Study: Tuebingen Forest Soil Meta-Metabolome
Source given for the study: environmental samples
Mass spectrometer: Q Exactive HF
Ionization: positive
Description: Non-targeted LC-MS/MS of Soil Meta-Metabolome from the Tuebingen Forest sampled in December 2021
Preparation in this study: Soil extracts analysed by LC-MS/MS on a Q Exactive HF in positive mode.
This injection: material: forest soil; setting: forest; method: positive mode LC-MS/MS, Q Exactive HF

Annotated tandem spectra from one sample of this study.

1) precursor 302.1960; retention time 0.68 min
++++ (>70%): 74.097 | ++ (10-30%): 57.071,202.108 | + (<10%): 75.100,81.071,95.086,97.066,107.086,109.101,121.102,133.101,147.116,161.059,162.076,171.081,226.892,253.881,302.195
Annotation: Ion formula C15H28NO5+; adduct and structure open. (p = 0.97).
Annotated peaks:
- 302.195 = precursor
- 202.108 = C9H16NO4+ (C6H12O lost)
- 171.081 = C12H11O+ (C3H17NO4 lost)
- 162.076 = C6H12NO4+ (C9H16O lost)
- 161.059 = C10H9O2+ (C5H19NO3 lost)
- 109.101 = C8H13+ (C7H15NO5 lost)
- 107.086 = C8H11+ (C7H17NO5 lost)
- 97.066 = C6H9O+
- 95.086 = C7H11+
- 81.071 = C6H9+
- 57.071 = C4H9+

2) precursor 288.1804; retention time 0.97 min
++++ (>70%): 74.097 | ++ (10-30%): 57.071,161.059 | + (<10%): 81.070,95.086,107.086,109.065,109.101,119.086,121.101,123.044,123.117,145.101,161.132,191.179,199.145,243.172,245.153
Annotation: Ion formula C14H26NO5+; adduct and structure open. (p = 0.99).
Annotated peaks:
- 161.132 = C12H17+ (C2H9NO5 lost)
- 123.044 = C7H7O2+ (C7H19NO3 lost)
- 119.086 = C9H11+ (C5H15NO5 lost)
- 109.101 = C8H13+ (C6H13NO5 lost)
- 109.065 = C7H9O+ (C7H17NO4 lost)
- 107.086 = C8H11+ (C6H15NO5 lost)
- 95.086 = C7H11+ (C7H15NO5 lost)
- 81.070 = C6H9+
- 57.071 = C4H9+

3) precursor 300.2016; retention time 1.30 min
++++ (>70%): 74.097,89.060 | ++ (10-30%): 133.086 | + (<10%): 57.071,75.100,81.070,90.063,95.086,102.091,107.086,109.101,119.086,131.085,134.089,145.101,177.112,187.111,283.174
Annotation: Ion formula C12H30NO7+; adduct and structure open. Class: Organooxygen compounds. (p = 1.00).
Annotated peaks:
- 89.060 = C4H9O2+
- 57.071 = C4H9+

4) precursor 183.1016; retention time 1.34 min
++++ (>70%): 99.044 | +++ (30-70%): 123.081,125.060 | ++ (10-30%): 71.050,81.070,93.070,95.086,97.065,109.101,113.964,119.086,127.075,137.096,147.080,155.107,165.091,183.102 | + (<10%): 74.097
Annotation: Ion formula C10H15O3+; adduct and structure open. (p = 1.00).
Annotated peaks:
- 183.102 = precursor
- 165.091 = C10H13O2+ (H2O lost)
- 155.107 = C9H15O2+ (CO lost)
- 137.096 = C9H13O+ (CH2O2 lost)
- 127.075 = C7H11O2+ (C3H4O lost)
- 125.060 = C7H9O2+ (C3H6O lost)
- 123.081 = C8H11O+ (C2H4O2 lost)
- 119.086 = C9H11+ (CH2O2 + H2O lost)
- 109.101 = C8H13+ (C2H2O3 lost)
- 99.044 = C5H7O2+ (C5H8O lost)
- 97.065 = C6H9O+ (C4H6O2 lost)
- 95.086 = C7H11+ (C3H4O3 lost)
- 93.070 = C7H9+ (C3H6O3 lost)
- 81.070 = C6H9+ (C4H6O3 lost)
- 71.050 = C4H7O+ (C6H8O2 lost)

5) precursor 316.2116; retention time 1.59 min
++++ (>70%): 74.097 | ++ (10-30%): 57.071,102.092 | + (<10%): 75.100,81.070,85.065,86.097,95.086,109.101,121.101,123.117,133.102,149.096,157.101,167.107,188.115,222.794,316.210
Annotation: Ion formula C16H30NO5+; adduct and structure open. (p = 1.00).
Annotated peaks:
- 316.210 = precursor
- 149.096 = C10H13O+ (C6H17NO4 lost)
- 102.092 = C5H12NO+
- 74.097 = C4H12N+
- 57.071 = C4H9+

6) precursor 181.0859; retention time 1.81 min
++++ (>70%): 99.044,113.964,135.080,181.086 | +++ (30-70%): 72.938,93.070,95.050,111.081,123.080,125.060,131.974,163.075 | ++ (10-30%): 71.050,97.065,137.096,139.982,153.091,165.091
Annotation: Ion formula C10H13O3+; adduct and structure open. (p = 0.99).
Annotated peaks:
- 181.086 = precursor
- 163.075 = C10H11O2+ (H2O lost)
- 153.091 = C9H13O2+ (CO lost)
- 137.096 = C9H13O+ (CO2 lost)
- 135.080 = C9H11O+ (CH2O2 lost)
- 125.060 = C7H9O2+ (C3H4O lost)
- 123.080 = C8H11O+ (C2H2O2 lost)
- 111.081 = C7H11O+ (C3H2O2 lost)
- 99.044 = C5H7O2+ (C5H6O lost)
- 97.065 = C6H9O+ (C4H4O2 lost)
- 95.050 = C6H7O+ (C4H6O2 lost)
- 93.070 = C7H9+ (C3H4O3 lost)
- 71.050 = C4H7O+ (C6H6O2 lost)

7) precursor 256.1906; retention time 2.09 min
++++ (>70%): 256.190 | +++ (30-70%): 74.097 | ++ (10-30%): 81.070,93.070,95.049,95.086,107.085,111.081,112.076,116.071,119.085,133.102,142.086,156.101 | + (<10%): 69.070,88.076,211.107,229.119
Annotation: Ion formula C14H26NO3+; adduct and structure open. (p = 0.94).
Annotated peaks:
- 256.190 = precursor
- 156.101 = C8H14NO2+ (C6H12O lost)
- 119.085 = C9H11+ (C5H15NO3 lost)
- 111.081 = C7H11O+ (C7H15NO2 lost)
- 107.085 = C8H11+ (C6H15NO3 lost)
- 95.086 = C7H11+ (C7H15NO3 lost)
- 95.049 = C6H7O+ (C8H19NO2 lost)
- 93.070 = C7H9+ (C7H17NO3 lost)
- 81.070 = C6H9+ (C8H17NO3 lost)
- 69.070 = C5H9+ (C9H17NO3 lost)

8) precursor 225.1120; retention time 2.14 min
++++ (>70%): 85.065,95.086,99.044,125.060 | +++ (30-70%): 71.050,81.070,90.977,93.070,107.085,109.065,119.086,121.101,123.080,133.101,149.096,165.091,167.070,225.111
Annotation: Ion formula C12H17O4+; adduct and structure open. (p = 1.00).
Annotated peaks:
- 225.111 = precursor
- 167.070 = C9H11O3+ (C3H6O lost)
- 165.091 = C10H13O2+ (C2H4O2 lost)
- 149.096 = C10H13O+ (C2H4O3 lost)
- 125.060 = C7H9O2+ (C5H8O2 lost)
- 123.080 = C8H11O+ (C4H6O3 lost)
- 119.086 = C9H11+ (C3H6O4 lost)
- 109.065 = C7H9O+ (C5H8O3 lost)
- 107.085 = C8H11+ (C4H6O4 lost)
- 99.044 = C5H7O2+ (C7H10O2 lost)
- 95.086 = C7H11+ (C5H6O4 lost)
- 93.070 = C7H9+ (C5H8O4 lost)
- 85.065 = C5H9O+ (C7H8O3 lost)
- 81.070 = C6H9+ (C6H8O4 lost)
- 71.050 = C4H7O+ (C8H10O3 lost)

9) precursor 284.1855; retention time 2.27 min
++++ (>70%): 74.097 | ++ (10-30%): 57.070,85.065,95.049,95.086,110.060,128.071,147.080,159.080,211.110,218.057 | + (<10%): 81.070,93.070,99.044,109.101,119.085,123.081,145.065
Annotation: Ion formula C15H26NO4+; adduct and structure open. (p = 1.00).
Annotated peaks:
- 145.065 = C10H9O+ (C5H17NO3 lost)
- 123.081 = C8H11O+ (C7H15NO3 lost)
- 119.085 = C9H11+ (C6H15NO4 lost)
- 109.101 = C8H13+ (C7H13NO4 lost)
- 99.044 = C5H7O2+ (C10H19NO2 lost)
- 95.086 = C7H11+ (C8H15NO4 lost)
- 95.049 = C6H7O+ (C9H19NO3 lost)
- 93.070 = C7H9+ (C8H17NO4 lost)
- 85.065 = C5H9O+ (C10H17NO3 lost)
- 81.070 = C6H9+
- 57.070 = C4H9+

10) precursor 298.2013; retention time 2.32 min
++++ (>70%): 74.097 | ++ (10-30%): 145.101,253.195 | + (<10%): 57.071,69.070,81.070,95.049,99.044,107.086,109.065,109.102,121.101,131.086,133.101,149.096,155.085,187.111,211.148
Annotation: Ion formula C16H28NO4+; adduct and structure open. (p = 1.00).
Annotated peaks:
- 187.111 = C13H15O+ (C3H13NO3 lost)
- 155.085 = C12H11+ (C4H17NO4 lost)
- 109.102 = C8H13+ (C8H15NO4 lost)
- 109.065 = C7H9O+ (C9H19NO3 lost)
- 107.086 = C8H11+ (C8H17NO4 lost)
- 99.044 = C5H7O2+ (C11H21NO2 lost)
- 95.049 = C6H7O+
- 81.070 = C6H9+
- 69.070 = C5H9+
- 57.071 = C4H9+

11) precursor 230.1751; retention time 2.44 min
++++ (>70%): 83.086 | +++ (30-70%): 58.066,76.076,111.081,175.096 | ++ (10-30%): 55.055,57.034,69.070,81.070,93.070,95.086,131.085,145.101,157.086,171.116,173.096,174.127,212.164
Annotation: Ion formula C12H24NO3+; adduct and structure open. (p = 0.99).
Annotated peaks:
- 212.164 = C12H22NO2+ (H2O lost)
- 111.081 = C7H11O+ (C5H13NO2 lost)
- 95.086 = C7H11+ (C5H13NO3 lost)
- 93.070 = C7H9+ (C5H15NO3 lost)
- 83.086 = C6H11+ (C6H13NO3 lost)
- 81.070 = C6H9+ (C6H15NO3 lost)
- 69.070 = C5H9+ (C7H15NO3 lost)
- 57.034 = C3H5O+ (C9H19NO2 lost)
- 55.055 = C4H7+ (C8H17NO3 lost)

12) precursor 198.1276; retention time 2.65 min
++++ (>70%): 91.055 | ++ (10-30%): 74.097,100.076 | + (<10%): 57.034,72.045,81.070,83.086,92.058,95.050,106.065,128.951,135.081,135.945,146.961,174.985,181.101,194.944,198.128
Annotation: Ion formula C14H16N+; adduct and structure open. (p = 1.00).
Annotated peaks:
- 198.128 = precursor
- 181.101 = C14H13+ (NH3 lost)
- 91.055 = C7H7+ (C7H9N lost)

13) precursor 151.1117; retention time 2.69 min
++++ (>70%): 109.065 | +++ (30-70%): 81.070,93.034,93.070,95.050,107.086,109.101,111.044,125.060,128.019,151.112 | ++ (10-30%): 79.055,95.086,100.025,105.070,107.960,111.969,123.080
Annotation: Ion formula C10H15O+; adduct and structure open. (p = 1.00).
Annotated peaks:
- 151.112 = precursor
- 123.080 = C8H11O+ (C2H4 lost)
- 109.101 = C8H13+ (C2H2O lost)
- 109.065 = C7H9O+ (C3H6 lost)
- 107.086 = C8H11+ (C2H4O lost)
- 105.070 = C8H9+ (C2H6O lost)
- 95.086 = C7H11+ (C3H4O lost)
- 95.050 = C6H7O+ (C4H8 lost)
- 93.070 = C7H9+ (C3H6O lost)
- 93.034 = C6H5O+ (C4H10 lost)
- 81.070 = C6H9+ (C4H6O lost)
- 79.055 = C6H7+ (C4H8O lost)

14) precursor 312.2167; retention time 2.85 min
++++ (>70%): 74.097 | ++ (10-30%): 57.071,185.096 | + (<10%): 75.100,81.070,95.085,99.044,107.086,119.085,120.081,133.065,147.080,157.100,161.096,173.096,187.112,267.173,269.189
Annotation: Ion formula C17H30NO4+; adduct and structure open. (p = 0.99).
Annotated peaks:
- 99.044 = C5H7O2+
- 57.071 = C4H9+

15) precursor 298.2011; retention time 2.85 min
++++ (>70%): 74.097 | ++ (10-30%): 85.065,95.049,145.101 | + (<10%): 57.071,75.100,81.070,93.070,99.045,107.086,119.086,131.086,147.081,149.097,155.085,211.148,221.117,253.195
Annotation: Ion formula C16H28NO4+; adduct and structure open. (p = 1.00).
Annotated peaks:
- 221.117 = C13H17O3+ (C3H11NO lost)
- 155.085 = C12H11+ (C4H17NO4 lost)
- 149.097 = C10H13O+ (C6H15NO3 lost)
- 119.086 = C9H11+ (C7H17NO4 lost)
- 107.086 = C8H11+ (C8H17NO4 lost)
- 99.045 = C5H7O2+ (C11H21NO2 lost)
- 95.049 = C6H7O+
- 93.070 = C7H9+
- 85.065 = C5H9O+
- 81.070 = C6H9+
- 57.071 = C4H9+

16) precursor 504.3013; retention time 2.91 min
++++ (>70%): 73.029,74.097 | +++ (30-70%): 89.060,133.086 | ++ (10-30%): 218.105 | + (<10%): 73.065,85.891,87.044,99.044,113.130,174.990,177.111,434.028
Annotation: Ion formula C21H46NO12+; adduct and structure open. Class: Carboxylic acids and derivatives. (p = 0.97).
Annotated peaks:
- 177.111 = C8H17O4+
- 99.044 = C5H7O2+
- 89.060 = C4H9O2+
- 87.044 = C4H7O2+
- 73.065 = C4H9O+
- 73.029 = C3H5O2+

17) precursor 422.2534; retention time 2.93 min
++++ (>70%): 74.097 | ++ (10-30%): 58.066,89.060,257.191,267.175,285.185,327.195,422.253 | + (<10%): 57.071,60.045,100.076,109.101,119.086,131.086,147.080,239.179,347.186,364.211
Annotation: Ion formula C23H36NO6+; adduct and structure open. (p = 0.95).
Annotated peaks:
- 422.253 = precursor
- 347.186 = C20H27O5+ (C3H9NO lost)
- 285.185 = C19H25O2+ (C4H11NO4 lost)
- 257.191 = C18H25O+ (C5H11NO5 lost)
- 119.086 = C9H11+
- 109.101 = C8H13+
- 57.071 = C4H9+

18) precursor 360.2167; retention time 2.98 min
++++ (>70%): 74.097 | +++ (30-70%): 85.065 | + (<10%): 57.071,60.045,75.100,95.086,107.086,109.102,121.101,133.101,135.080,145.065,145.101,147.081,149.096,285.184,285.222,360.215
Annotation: Ion formula C21H30NO4+; adduct and structure open. (p = 0.98).
Annotated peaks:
- 360.215 = precursor
- 285.222 = C20H29O+ (CHNO3 lost)
- 149.096 = C10H13O+
- 145.065 = C10H9O+
- 135.080 = C9H11O+
- 107.086 = C8H11+
- 95.086 = C7H11+
- 85.065 = C5H9O+
- 74.097 = C4H12N+
- 60.045 = C2H6NO+
- 57.071 = C4H9+

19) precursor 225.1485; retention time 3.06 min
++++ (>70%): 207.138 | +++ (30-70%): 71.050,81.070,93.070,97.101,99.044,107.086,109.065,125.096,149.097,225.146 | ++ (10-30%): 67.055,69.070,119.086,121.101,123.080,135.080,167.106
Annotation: Likely formula C13H20O3 ([M+H]+, ion C13H21O3+). (p = 0.93).
Annotated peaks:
- 207.138 = C13H19O2+ (H2O lost)
- 167.106 = C10H15O2+ (C3H6O lost)
- 149.097 = C10H13O+ (C3H8O2 lost)
- 135.080 = C9H11O+ (C4H10O2 lost)
- 125.096 = C8H13O+ (C5H8O2 lost)
- 123.080 = C8H11O+ (C5H10O2 lost)
- 119.086 = C9H11+ (C4H10O3 lost)
- 109.065 = C7H9O+ (C6H12O2 lost)
- 107.086 = C8H11+ (C5H10O3 lost)
- 99.044 = C5H7O2+ (C8H14O lost)
- 97.101 = C7H13+ (C6H8O3 lost)
- 93.070 = C7H9+ (C6H12O3 lost)
- 81.070 = C6H9+ (C7H12O3 lost)
- 71.050 = C4H7O+ (C9H14O2 lost)
- 69.070 = C5H9+ (C8H12O3 lost)
- 67.055 = C5H7+ (C8H14O3 lost)

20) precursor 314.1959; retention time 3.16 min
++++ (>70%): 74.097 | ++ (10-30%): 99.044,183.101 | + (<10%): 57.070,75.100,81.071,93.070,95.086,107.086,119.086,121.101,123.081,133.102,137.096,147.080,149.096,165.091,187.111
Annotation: Ion formula C16H28NO5+; adduct and structure open. (p = 0.99).
Annotated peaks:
- 187.111 = C13H15O+ (C3H13NO4 lost)
- 183.101 = C10H15O3+ (C6H13NO2 lost)
- 165.091 = C10H13O2+ (C6H15NO3 lost)
- 123.081 = C8H11O+ (C8H17NO4 lost)
- 119.086 = C9H11+ (C7H17NO5 lost)
- 99.044 = C5H7O2+
- 95.086 = C7H11+
- 57.070 = C4H9+

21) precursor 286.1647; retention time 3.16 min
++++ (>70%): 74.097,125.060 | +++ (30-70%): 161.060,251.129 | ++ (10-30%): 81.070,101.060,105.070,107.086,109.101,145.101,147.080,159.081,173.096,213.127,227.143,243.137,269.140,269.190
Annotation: Ion formula C14H24NO5+; adduct and structure open. (p = 0.90).
Annotated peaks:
- 251.129 = C14H19O4+ (H2O + NH3 lost)
- 173.096 = C12H13O+ (C2H11NO4 lost)
- 159.081 = C11H11O+ (C3H13NO4 lost)
- 125.060 = C7H9O2+ (C7H15NO3 lost)
- 109.101 = C8H13+ (C6H11NO5 lost)
- 107.086 = C8H11+ (C6H13NO5 lost)
- 105.070 = C8H9+ (C6H15NO5 lost)
- 101.060 = C5H9O2+ (C9H15NO3 lost)
- 81.070 = C6H9+

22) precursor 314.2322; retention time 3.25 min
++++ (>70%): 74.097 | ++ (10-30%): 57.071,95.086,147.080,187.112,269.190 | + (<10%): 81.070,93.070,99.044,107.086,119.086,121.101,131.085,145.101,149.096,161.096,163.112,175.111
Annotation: Ion formula C17H32NO4+; adduct and structure open. (p = 0.94).
Annotated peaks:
- 163.112 = C11H15O+ (C6H17NO3 lost)
- 161.096 = C11H13O+ (C6H19NO3 lost)
- 149.096 = C10H13O+ (C7H19NO3 lost)
- 119.086 = C9H11+ (C8H21NO4 lost)
- 107.086 = C8H11+
- 99.044 = C5H7O2+
- 95.086 = C7H11+
- 93.070 = C7H9+
- 81.070 = C6H9+
- 57.071 = C4H9+

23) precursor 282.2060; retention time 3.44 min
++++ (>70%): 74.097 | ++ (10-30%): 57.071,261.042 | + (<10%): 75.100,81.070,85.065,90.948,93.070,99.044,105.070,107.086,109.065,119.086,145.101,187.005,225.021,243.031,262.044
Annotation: Ion formula C16H28NO3+; adduct and structure open. (p = 0.99).
Annotated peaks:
- 57.071 = C4H9+

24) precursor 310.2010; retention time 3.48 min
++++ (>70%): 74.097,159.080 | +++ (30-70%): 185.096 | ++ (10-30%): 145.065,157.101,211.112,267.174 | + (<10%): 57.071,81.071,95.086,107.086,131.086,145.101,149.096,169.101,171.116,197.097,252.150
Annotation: Ion formula C17H28NO4+; adduct and structure open. (p = 0.98).
Annotated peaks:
- 211.112 = C15H15O+ (C2H13NO3 lost)
- 197.097 = C14H13O+ (C3H15NO3 lost)
- 169.101 = C13H13+ (C4H15NO4 lost)
- 159.080 = C11H11O+ (C6H17NO3 lost)
- 149.096 = C10H13O+ (C7H15NO3 lost)
- 145.065 = C10H9O+ (C7H19NO3 lost)
- 107.086 = C8H11+
- 95.086 = C7H11+
- 81.071 = C6H9+
- 57.071 = C4H9+

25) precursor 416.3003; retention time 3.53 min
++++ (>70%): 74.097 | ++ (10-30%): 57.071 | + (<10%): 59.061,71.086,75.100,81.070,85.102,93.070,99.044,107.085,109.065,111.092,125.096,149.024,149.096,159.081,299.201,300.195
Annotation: Ion formula C22H42NO6+; adduct and structure open. (p = 0.92).
Annotated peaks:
- 149.024 = C8H5O3+
- 74.097 = C4H12N+
- 71.086 = C5H11+
- 57.071 = C4H9+

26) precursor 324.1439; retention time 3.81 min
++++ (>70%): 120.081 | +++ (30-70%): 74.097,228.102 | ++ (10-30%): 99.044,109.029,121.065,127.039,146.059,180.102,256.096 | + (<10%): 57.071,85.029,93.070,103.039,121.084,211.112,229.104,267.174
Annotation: Likely formula C16H21NO6 ([M+H]+, ion C16H22NO6+). Class: Carboxylic acids and derivatives. (p = 0.99).
Annotated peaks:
- 256.096 = C15H14NO3+ (CH8O3 lost)
- 228.102 = C14H14NO2+ (C2H8O4 lost)
- 211.112 = C15H15O+ (CH7NO5 lost)
- 180.102 = C10H14NO2+ (C6H8O4 lost)
- 146.059 = C9H8NO+ (C7H14O5 lost)
- 127.039 = C6H7O3+ (C10H15NO3 lost)
- 121.065 = C8H9O+
- 120.081 = C8H10N+
- 109.029 = C6H5O2+
- 103.039 = C4H7O3+
- 99.044 = C5H7O2+
- 93.070 = C7H9+
- 85.029 = C4H5O2+
- 74.097 = C4H12N+
- 57.071 = C4H9+
Chance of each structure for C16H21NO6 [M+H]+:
- COC(=O)C(Cc1ccccc1)NC(=O)CC(C)(O)CC(=O)O (in silico) (0.19)
- not listed (0.81)

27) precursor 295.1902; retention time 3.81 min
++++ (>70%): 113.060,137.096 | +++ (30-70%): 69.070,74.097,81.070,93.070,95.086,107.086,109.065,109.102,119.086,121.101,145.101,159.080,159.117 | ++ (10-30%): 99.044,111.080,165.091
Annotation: Likely formula C17H26O4 ([M+H]+, ion C17H27O4+). (p = 0.93).
Annotated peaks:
- 165.091 = C10H13O2+ (C7H14O2 lost)
- 159.080 = C11H11O+ (C6H16O3 lost)
- 137.096 = C9H13O+ (C8H14O3 lost)
- 119.086 = C9H11+ (C8H16O4 lost)
- 113.060 = C6H9O2+ (C11H18O2 lost)
- 111.080 = C7H11O+ (C10H16O3 lost)
- 109.102 = C8H13+ (C9H14O4 lost)
- 109.065 = C7H9O+ (C10H18O3 lost)
- 107.086 = C8H11+ (C9H16O4 lost)
- 99.044 = C5H7O2+ (C12H20O2 lost)
- 95.086 = C7H11+
- 93.070 = C7H9+
- 81.070 = C6H9+
- 69.070 = C5H9+

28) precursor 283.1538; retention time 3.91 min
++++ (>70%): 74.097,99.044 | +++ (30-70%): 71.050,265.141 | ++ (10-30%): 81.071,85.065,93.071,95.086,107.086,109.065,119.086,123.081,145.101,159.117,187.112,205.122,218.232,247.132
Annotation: Likely formula C15H22O5 ([M+H]+, ion C15H23O5+). (p = 0.91).
Annotated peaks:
- 205.122 = C13H17O2+ (C2H6O3 lost)
- 187.112 = C13H15O+ (C2H8O4 lost)
- 123.081 = C8H11O+ (C7H12O4 lost)
- 119.086 = C9H11+ (C6H12O5 lost)
- 109.065 = C7H9O+ (C8H14O4 lost)
- 107.086 = C8H11+ (C7H12O5 lost)
- 99.044 = C5H7O2+ (C10H16O3 lost)
- 95.086 = C7H11+ (C8H12O5 lost)
- 93.071 = C7H9+ (C8H14O5 lost)
- 85.065 = C5H9O+ (C10H14O4 lost)
- 81.071 = C6H9+
- 71.050 = C4H7O+
Chance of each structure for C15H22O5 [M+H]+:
- artemisinin, CC1CCC2C(C)C(=O)OC3OC4(C)CCC1C32OO4 (0.24)
- not listed (0.76)

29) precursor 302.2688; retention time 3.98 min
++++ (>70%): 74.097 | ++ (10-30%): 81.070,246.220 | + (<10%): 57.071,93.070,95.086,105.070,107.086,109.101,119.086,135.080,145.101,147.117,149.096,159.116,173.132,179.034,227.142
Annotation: Ion formula C17H36NO3+; adduct and structure open. (p = 0.93).
Annotated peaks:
- 149.096 = C10H13O+ (C7H23NO2 lost)
- 135.080 = C9H11O+ (C8H25NO2 lost)
- 119.086 = C9H11+ (C8H25NO3 lost)
- 109.101 = C8H13+ (C9H23NO3 lost)
- 107.086 = C8H11+ (C9H25NO3 lost)
- 105.070 = C8H9+ (C9H27NO3 lost)
- 95.086 = C7H11+
- 93.070 = C7H9+
- 81.070 = C6H9+
- 57.071 = C4H9+
